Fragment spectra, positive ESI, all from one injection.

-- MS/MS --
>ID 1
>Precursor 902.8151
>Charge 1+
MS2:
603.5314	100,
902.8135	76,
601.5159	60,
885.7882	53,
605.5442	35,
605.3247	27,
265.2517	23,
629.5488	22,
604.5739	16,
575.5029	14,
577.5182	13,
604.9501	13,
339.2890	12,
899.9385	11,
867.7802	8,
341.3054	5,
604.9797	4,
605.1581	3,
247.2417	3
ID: [M+NH4]+ of TG 54:3, C57H104O6 (rule-based lipid annotation). Eluted at 639 s.
Annotated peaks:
  265.2517 C18H33O+
  339.2890 C21H39O3+
  341.3054 C21H41O3+
  575.5029 C37H67O4+
  577.5182 C37H69O4+
  601.5159 C39H69O4+
  603.5314 C39H71O4+
  629.5488 C41H73O4+
  867.7802 C57H103O5+ (loss of H2O + NH3)
  885.7882 C57H105O6+ (loss of NH3)
  902.8135 precursor

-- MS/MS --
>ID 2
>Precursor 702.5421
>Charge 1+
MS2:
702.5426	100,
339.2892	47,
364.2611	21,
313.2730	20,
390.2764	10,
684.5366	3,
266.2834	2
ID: Ion C39H77NO7P+, likely [M+H]+ of C39H76NO7P; structure open. Class: Glycerophospholipids. Eluted at 647 s.
Annotated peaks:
  313.2730 C19H37O3+
  339.2892 C21H39O3+
  390.2764 C20H41NO4P+
  702.5426 precursor

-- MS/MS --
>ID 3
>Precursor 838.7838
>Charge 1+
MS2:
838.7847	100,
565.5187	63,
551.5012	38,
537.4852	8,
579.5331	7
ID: Lipid: TG 49:0 (C52H100O6, [M+NH4]+). Eluted at 643 s.
Annotated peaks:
  537.4852 C34H65O4+
  551.5012 C35H67O4+
  565.5187 C36H69O4+
  579.5331 C37H71O4+
  838.7847 precursor

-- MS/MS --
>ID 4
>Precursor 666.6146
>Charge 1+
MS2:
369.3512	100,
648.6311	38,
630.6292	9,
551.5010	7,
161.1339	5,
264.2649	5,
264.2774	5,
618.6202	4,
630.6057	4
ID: CE 18:2, C45H76O2, [M+NH4]+; cholesteryl ester by its class-specific fragments. Eluted at 647 s.
Annotated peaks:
  369.3512 C27H45+

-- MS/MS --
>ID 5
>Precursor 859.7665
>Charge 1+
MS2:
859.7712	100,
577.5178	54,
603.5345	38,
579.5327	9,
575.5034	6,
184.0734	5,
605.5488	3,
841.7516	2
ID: Ion C55H103O6+, likely [M+H]+ of C55H102O6; structure open. Eluted at 638 s.
Annotated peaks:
  575.5034 C37H67O4+
  577.5178 C37H69O4+
  579.5327 C37H71O4+
  603.5345 C39H71O4+
  605.5488 C39H73O4+
  859.7712 precursor

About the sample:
Organism or sample type: Mus musculus
Strain: C57BL/6
Time: 24 weeks of age
Material: sciatic nerve
Treatment: high-fat diet plus streptozotocin
Title: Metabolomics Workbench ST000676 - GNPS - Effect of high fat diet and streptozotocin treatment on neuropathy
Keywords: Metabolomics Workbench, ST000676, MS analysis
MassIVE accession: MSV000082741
